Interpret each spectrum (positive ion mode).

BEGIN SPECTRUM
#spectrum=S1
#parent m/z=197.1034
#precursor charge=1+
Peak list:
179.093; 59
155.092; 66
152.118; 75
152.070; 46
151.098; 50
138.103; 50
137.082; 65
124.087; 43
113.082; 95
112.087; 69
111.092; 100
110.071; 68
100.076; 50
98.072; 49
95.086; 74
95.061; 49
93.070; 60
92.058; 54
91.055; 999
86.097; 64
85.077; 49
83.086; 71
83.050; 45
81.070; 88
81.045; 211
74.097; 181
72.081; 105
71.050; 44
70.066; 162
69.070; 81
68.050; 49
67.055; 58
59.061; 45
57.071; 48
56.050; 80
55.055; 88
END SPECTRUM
Composition C8H13N4O2+; not identified further. Another ion of the same compound would help confirm this. Estimated probability 0.95. RT 316 s.
Assigned peaks: 55.055: C4H7+; 56.050: C3H6N+; 57.071: C4H9+; 59.061: C2H7N2+; 67.055: C5H7+; 68.050: C4H6N+; 69.070: C5H9+; 70.066: C4H8N+; 71.050: C4H7O+; 72.081: C4H10N+; 81.045: C4H5N2+; 81.070: C6H9+; 83.086: C6H11+; 85.077: C4H9N2+; 86.097: C5H12N+; 95.061: C5H7N2+; 98.072: C4H8N3+ (loss of C4H5NO2); 100.076: C5H10NO+ (loss of C3H3N3O); 110.071: C5H8N3+ (loss of C3H5NO2); 111.092: C6H11N2+ (loss of C2H2N2O2); 112.087: C5H10N3+ (loss of C3H3NO2); 113.082: C4H9N4+ (loss of C4H4O2); 124.087: C6H10N3+ (loss of C2H3NO2); 137.082: C6H9N4+ (loss of C2H4O2); 138.103: C7H12N3+ (loss of CHNO2); 151.098: C7H11N4+ (loss of CH2O2); 155.092: C6H11N4O+ (loss of C2H2O); 179.093: C8H11N4O+ (loss of H2O)

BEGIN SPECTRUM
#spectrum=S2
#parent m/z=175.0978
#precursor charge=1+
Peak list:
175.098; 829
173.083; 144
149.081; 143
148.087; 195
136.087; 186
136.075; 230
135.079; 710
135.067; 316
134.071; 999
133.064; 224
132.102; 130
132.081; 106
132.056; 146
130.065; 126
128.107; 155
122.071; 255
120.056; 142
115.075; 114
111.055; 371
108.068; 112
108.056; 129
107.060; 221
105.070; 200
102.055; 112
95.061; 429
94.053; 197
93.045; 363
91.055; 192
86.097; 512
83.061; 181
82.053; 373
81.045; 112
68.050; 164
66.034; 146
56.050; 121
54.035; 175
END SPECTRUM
Composition C9H11N4+; not identified further. Estimated probability 0.99. RT 318 s.
Assigned peaks: 54.035: C3H4N+; 56.050: C3H6N+; 66.034: C4H4N+; 68.050: C4H6N+; 81.045: C4H5N2+ (loss of C5H6N2); 83.061: C4H7N2+ (loss of C5H4N2); 91.055: C7H7+ (loss of C2H4N4); 93.045: C5H5N2+ (loss of C4H6N2); 94.053: C5H6N2+•; 95.061: C5H7N2+ (loss of C4H4N2); 107.060: C6H7N2+ (loss of C3H4N2); 108.056: C5H6N3+ (loss of C4H5N); 108.068: C6H8N2+•; 120.056: C6H6N3+ (loss of C3H5N); 122.071: C6H8N3+ (loss of C3H3N); 132.056: C7H6N3+ (loss of C2H5N); 133.064: C7H7N3+•; 134.071: C7H8N3+ (loss of C2H3N); 135.067: C6H7N4+ (loss of C3H4); 135.079: C7H9N3+•; 136.087: C7H10N3+ (loss of C2HN); 148.087: C8H10N3+ (loss of HCN); 175.098: C9H11N4+ precursor

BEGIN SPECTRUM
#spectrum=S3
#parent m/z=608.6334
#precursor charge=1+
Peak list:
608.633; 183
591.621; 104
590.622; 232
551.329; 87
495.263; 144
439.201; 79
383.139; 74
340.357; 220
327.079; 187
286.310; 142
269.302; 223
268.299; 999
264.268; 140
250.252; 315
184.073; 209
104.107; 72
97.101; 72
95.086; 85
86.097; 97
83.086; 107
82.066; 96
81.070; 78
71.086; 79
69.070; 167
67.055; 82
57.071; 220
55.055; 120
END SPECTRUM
C40H82NO2+; most likely C40H81NO2 as [M+H]+. No structure assigned. Estimated probability 0.80. RT 318 s.
Assigned peaks: 55.055: C4H7+; 57.071: C4H9+; 67.055: C5H7+; 69.070: C5H9+; 71.086: C5H11+; 81.070: C6H9+; 82.066: C5H8N+; 83.086: C6H11+; 86.097: C5H12N+; 95.086: C7H11+; 97.101: C7H13+; 104.107: C5H14NO+; 250.252: C17H32N+; 264.268: C18H34N+; 268.299: C18H38N+; 286.310: C18H40NO+; 340.357: C22H46NO+; 590.622: C40H80NO+ (loss of H2O); 608.633: C40H82NO2+ precursor
Chance of each structure for C40H81NO2 [M+H]+: N-[(2S,3R)-3-hydroxyoctadecan-2-yl]docosanamide, CCCCCCCCCCCCCCCCCCCCCC(=O)NC(C)C(O)CCCCCCCCCCCCCCC: 30%; none of these: 70%

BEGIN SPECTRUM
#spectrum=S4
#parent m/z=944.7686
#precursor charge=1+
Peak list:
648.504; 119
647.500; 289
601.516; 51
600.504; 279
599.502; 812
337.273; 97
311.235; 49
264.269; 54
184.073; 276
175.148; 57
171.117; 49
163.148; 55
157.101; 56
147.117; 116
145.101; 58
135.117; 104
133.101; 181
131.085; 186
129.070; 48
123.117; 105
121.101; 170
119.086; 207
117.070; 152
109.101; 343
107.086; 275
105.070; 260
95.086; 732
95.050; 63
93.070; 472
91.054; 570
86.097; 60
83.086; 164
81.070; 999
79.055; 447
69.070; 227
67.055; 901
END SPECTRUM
Level 3: TG 58:10 | C61H98O6 | [M+NH4]+. RT 319 s.
Assigned peaks: 67.055: C5H7+; 69.070: C5H9+; 79.055: C6H7+; 81.070: C6H9+; 83.086: C6H11+; 91.054: C7H7+; 93.070: C7H9+; 95.050: C6H7O+; 95.086: C7H11+; 105.070: C8H9+; 107.086: C8H11+; 109.101: C8H13+; 117.070: C9H9+; 119.086: C9H11+; 121.101: C9H13+; 123.117: C9H15+; 129.070: C10H9+; 131.085: C10H11+; 133.101: C10H13+; 135.117: C10H15+; 145.101: C11H13+; 147.117: C11H15+; 157.101: C12H13+; 163.148: C12H19+; 171.117: C13H15+; 175.148: C13H19+; 264.269: C18H34N+; 337.273: C21H37O3+; 599.502: C39H67O4+

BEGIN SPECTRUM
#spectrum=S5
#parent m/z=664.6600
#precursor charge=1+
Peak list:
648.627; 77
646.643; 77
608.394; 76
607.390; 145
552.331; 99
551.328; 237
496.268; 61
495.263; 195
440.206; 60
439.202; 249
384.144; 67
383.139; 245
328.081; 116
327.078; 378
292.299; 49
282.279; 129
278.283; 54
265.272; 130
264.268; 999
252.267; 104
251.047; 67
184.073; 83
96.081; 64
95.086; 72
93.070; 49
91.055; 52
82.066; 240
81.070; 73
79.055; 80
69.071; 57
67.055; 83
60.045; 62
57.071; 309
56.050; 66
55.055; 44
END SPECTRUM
Cer 18:1;O2/25:0, C43H85NO3, [M+H]+; ceramide by its class-specific fragments. RT 321 s.
Assigned peaks: 55.055: C4H7+; 56.050: C3H6N+; 57.071: C4H9+; 60.045: C2H6NO+; 67.055: C5H7+; 69.071: C5H9+; 79.055: C6H7+; 81.070: C6H9+; 82.066: C5H8N+; 91.055: C7H7+; 93.070: C7H9+; 95.086: C7H11+; 96.081: C6H10N+; 264.268: C18H34N+; 282.279: C18H36NO+; 292.299: C20H38N+; 648.627: C42H82NO3+ (loss of CH4)

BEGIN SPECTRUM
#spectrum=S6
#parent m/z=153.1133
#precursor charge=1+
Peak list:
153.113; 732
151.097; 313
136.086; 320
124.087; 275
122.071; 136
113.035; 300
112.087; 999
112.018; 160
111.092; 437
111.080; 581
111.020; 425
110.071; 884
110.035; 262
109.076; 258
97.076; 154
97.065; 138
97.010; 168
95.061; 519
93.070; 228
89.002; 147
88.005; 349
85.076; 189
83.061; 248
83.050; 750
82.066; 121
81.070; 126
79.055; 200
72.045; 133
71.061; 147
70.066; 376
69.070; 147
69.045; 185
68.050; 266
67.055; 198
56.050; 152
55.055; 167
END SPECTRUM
Composition C7H13N4+; not identified further. Estimated probability 0.94. RT 326 s.
Assigned peaks: 55.055: C4H7+ (loss of C3H6N4); 56.050: C3H6N+ (loss of C4H7N3); 67.055: C5H7+ (loss of C2H6N4); 68.050: C4H6N+ (loss of C3H7N3); 69.045: C3H5N2+ (loss of C4H8N2); 69.070: C5H9+ (loss of C2H4N4); 70.066: C4H8N+ (loss of C3H5N3); 71.061: C3H7N2+ (loss of C4H6N2); 82.066: C5H8N+ (loss of C2H5N3); 83.061: C4H7N2+ (loss of C3H6N2); 85.076: C4H9N2+ (loss of C3H4N2); 95.061: C5H7N2+ (loss of C2H6N2); 97.076: C5H9N2+ (loss of C2H4N2); 109.076: C6H9N2+ (loss of CH4N2); 110.071: C5H8N3+ (loss of C2H5N); 111.092: C6H11N2+ (loss of CH2N2); 112.087: C5H10N3+ (loss of C2H3N); 122.071: C6H8N3+ (loss of CH5N); 124.087: C6H10N3+ (loss of CH3N); 136.086: C7H10N3+ (loss of NH3); 153.113: C7H13N4+ precursor

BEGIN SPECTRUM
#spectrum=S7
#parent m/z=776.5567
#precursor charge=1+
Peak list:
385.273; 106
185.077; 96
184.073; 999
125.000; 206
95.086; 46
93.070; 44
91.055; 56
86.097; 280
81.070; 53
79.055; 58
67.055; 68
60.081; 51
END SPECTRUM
Composition C45H79NO7P+; not identified further. Estimated probability 0.98. RT 327 s.
Assigned peaks: 60.081: C3H10N+; 67.055: C5H7+; 79.055: C6H7+; 81.070: C6H9+; 86.097: C5H12N+; 91.055: C7H7+; 93.070: C7H9+; 95.086: C7H11+; 125.000: C2H6O4P+; 184.073: C5H15NO4P+

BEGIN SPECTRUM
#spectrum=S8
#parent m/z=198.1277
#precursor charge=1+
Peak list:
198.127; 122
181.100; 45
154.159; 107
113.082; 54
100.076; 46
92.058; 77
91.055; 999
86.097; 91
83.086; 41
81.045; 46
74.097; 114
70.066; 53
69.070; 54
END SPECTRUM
Composition C14H16N+; not identified further. Estimated probability 1.00. RT 330 s.
Assigned peaks: 69.070: C5H9+; 70.066: C4H8N+; 83.086: C6H11+; 91.055: C7H7+; 181.100: C14H13+ (loss of NH3); 198.127: C14H16N+ precursor

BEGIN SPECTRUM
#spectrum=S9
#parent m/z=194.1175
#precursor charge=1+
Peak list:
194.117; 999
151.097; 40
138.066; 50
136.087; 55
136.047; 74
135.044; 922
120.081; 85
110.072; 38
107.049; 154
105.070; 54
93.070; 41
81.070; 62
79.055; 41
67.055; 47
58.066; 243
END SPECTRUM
Composition C11H16NO2+; not identified further. Estimated probability 1.00. RT 330 s.
Assigned peaks: 58.066: C3H8N+; 67.055: C5H7+; 79.055: C6H7+; 81.070: C6H9+; 93.070: C7H9+; 105.070: C8H9+ (loss of C3H7NO2); 107.049: C7H7O+ (loss of C4H9NO); 120.081: C8H10N+ (loss of C3H6O2); 135.044: C8H7O2+ (loss of C3H9N); 194.117: C11H16NO2+ precursor
Chance of each structure for C11H16NO2 [M]+: (4-carboxyphenyl)methyl-trimethylazanium, C[N+](C)(C)Cc1ccc(C(=O)O)cc1: 18%; none of these: 82%

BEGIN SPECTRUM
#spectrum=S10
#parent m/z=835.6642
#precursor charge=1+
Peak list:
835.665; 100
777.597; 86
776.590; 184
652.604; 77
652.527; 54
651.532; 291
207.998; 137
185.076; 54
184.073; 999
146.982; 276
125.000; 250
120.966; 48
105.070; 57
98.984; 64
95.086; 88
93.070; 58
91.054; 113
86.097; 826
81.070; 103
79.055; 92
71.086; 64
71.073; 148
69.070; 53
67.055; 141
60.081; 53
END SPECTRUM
Composition C47H93N2NaO6P+; not identified further. Estimated probability 0.92. RT 333 s.
Assigned peaks: 60.081: C3H10N+; 67.055: C5H7+; 69.070: C5H9+; 71.086: C5H11+; 79.055: C6H7+; 81.070: C6H9+; 86.097: C5H12N+; 91.054: C7H7+; 93.070: C7H9+; 95.086: C7H11+; 105.070: C8H9+; 146.982: C2H5NaO4P+; 207.998: C3H8NNaO6P+; 776.590: C44H84NNaO6P+ (loss of C3H9N); 835.665: C47H93N2NaO6P+ precursor

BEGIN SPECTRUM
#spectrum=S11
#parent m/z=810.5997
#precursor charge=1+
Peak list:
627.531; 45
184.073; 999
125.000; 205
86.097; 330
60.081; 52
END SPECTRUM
C46H85NO8P+; most likely C46H84NO8P as [M+H]+. No structure assigned. Likely class: Glycerophospholipids. Estimated probability 0.94. RT 343 s.
Assigned peaks: 60.081: C3H10N+; 86.097: C5H12N+; 125.000: C2H6O4P+; 184.073: C5H15NO4P+

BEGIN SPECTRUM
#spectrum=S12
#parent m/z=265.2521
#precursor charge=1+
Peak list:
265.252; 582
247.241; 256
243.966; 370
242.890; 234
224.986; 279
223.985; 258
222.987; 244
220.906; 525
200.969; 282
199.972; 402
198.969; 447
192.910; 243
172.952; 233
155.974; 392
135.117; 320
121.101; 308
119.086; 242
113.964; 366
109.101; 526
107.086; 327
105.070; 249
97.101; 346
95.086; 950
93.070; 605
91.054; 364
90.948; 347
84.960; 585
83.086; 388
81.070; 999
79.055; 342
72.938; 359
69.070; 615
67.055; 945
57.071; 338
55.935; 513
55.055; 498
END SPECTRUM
Composition C18H33O+; not identified further. Estimated probability 1.00. RT 389 s.
Assigned peaks: 55.055: C4H7+; 57.071: C4H9+; 67.055: C5H7+; 69.070: C5H9+; 79.055: C6H7+; 81.070: C6H9+; 83.086: C6H11+; 91.054: C7H7+; 93.070: C7H9+; 95.086: C7H11+; 97.101: C7H13+; 105.070: C8H9+; 107.086: C8H11+; 109.101: C8H13+; 119.086: C9H11+; 121.101: C9H13+; 135.117: C10H15+; 247.241: C18H31+ (loss of H2O); 265.252: C18H33O+ precursor

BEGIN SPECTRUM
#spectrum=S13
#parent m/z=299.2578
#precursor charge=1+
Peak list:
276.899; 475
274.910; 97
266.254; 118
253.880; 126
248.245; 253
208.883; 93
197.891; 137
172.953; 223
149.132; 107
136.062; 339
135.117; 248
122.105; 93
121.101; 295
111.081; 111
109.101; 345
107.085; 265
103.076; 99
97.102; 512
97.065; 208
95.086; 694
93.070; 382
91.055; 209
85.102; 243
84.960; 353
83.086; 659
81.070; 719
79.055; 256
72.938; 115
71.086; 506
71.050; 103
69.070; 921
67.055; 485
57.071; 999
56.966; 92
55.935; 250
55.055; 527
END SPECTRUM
Composition C18H35O3+; not identified further. Estimated probability 0.99. RT 397 s.
Assigned peaks: 55.055: C4H7+; 57.071: C4H9+; 67.055: C5H7+; 69.070: C5H9+; 71.050: C4H7O+; 71.086: C5H11+; 79.055: C6H7+; 81.070: C6H9+; 83.086: C6H11+; 85.102: C6H13+; 91.055: C7H7+; 93.070: C7H9+; 95.086: C7H11+; 97.065: C6H9O+; 97.102: C7H13+; 103.076: C5H11O2+; 107.085: C8H11+; 109.101: C8H13+; 111.081: C7H11O+; 121.101: C9H13+; 135.117: C10H15+; 149.132: C11H17+

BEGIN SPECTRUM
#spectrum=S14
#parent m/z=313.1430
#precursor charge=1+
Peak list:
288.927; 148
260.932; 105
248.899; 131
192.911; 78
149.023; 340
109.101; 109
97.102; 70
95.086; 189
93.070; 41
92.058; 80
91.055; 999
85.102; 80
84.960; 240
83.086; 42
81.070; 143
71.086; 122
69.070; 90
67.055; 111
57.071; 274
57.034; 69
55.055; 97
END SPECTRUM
C19H21O4+; most likely C19H20O4 as [M+H]+. No structure assigned. Estimated probability 0.98. RT 399 s.
Assigned peaks: 55.055: C4H7+; 57.034: C3H5O+; 57.071: C4H9+; 67.055: C5H7+; 69.070: C5H9+; 71.086: C5H11+; 81.070: C6H9+; 83.086: C6H11+; 85.102: C6H13+; 91.055: C7H7+; 93.070: C7H9+; 95.086: C7H11+; 97.102: C7H13+; 109.101: C8H13+; 149.023: C8H5O3+
Chance of each structure for C19H20O4 [M+H]+: Benzyl butyl phthalate, CCCCOC(=O)c1ccccc1C(=O)OCc1ccccc1: 28%; 4-phenylmethoxy-5-(phenylmethoxymethyl)oxolan-2-one, O=C1CC(OCc2ccccc2)C(COCc2ccccc2)O1: 3%; none of these: 69%

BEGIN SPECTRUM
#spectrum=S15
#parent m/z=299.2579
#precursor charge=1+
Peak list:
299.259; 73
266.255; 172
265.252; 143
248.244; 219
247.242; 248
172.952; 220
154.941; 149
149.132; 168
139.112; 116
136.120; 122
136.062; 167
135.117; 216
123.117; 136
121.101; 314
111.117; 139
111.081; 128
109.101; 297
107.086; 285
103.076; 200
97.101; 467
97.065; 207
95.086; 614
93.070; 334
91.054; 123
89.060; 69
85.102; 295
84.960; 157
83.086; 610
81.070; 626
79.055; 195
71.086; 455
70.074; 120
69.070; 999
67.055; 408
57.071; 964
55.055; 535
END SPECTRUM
Composition C18H35O3+; not identified further. Estimated probability 0.99. RT 420 s.
Assigned peaks: 55.055: C4H7+; 57.071: C4H9+; 67.055: C5H7+; 69.070: C5H9+; 71.086: C5H11+; 79.055: C6H7+; 81.070: C6H9+; 83.086: C6H11+; 85.102: C6H13+; 91.054: C7H7+; 93.070: C7H9+; 95.086: C7H11+; 97.065: C6H9O+; 97.101: C7H13+; 103.076: C5H11O2+; 107.086: C8H11+; 109.101: C8H13+; 111.081: C7H11O+; 111.117: C8H15+; 121.101: C9H13+; 123.117: C9H15+; 135.117: C10H15+; 139.112: C9H15O+; 149.132: C11H17+; 299.259: C18H35O3+ precursor

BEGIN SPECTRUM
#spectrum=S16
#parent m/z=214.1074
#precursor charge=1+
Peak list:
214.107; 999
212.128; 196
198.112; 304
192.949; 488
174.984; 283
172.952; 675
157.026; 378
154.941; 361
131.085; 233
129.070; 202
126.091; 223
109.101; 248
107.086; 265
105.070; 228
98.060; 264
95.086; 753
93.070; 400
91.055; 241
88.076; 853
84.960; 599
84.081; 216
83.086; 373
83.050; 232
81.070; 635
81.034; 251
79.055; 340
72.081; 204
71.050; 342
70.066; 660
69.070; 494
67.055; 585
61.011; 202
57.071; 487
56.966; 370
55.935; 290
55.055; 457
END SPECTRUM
Composition C10H16NO4+; not identified further. Estimated probability 0.91. RT 431 s.
Assigned peaks: 55.055: C4H7+; 57.071: C4H9+; 67.055: C5H7+; 69.070: C5H9+; 71.050: C4H7O+; 79.055: C6H7+; 81.034: C5H5O+; 81.070: C6H9+; 83.050: C5H7O+; 83.086: C6H11+; 91.055: C7H7+; 93.070: C7H9+; 95.086: C7H11+; 105.070: C8H9+; 107.086: C8H11+; 109.101: C8H13+; 214.107: C10H16NO4+ precursor

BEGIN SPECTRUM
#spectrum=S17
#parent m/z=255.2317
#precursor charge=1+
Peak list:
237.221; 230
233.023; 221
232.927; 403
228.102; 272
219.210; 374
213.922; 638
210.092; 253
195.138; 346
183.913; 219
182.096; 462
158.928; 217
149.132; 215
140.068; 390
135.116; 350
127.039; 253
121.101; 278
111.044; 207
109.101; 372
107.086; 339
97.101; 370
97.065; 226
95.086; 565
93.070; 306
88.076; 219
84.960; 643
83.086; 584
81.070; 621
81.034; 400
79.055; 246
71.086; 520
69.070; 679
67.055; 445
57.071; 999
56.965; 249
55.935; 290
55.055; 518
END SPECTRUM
Composition C16H31O2+; not identified further. Estimated probability 1.00. RT 435 s.
Assigned peaks: 55.055: C4H7+; 57.071: C4H9+; 67.055: C5H7+; 69.070: C5H9+; 71.086: C5H11+; 79.055: C6H7+; 81.034: C5H5O+; 81.070: C6H9+; 83.086: C6H11+; 93.070: C7H9+; 95.086: C7H11+; 97.065: C6H9O+; 97.101: C7H13+; 107.086: C8H11+; 109.101: C8H13+; 121.101: C9H13+; 135.116: C10H15+; 237.221: C16H29O+ (loss of H2O)

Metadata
Source: Mus musculus
Instrument: Q Exactive Plus
Run details: material: oesophagus; time: 17 days after infection; method: C8 column, positive mode, Q Exactive Plus; health: acute Chagas disease; strain: C3H/HeJ; treatment: infected, benznidazole
Title: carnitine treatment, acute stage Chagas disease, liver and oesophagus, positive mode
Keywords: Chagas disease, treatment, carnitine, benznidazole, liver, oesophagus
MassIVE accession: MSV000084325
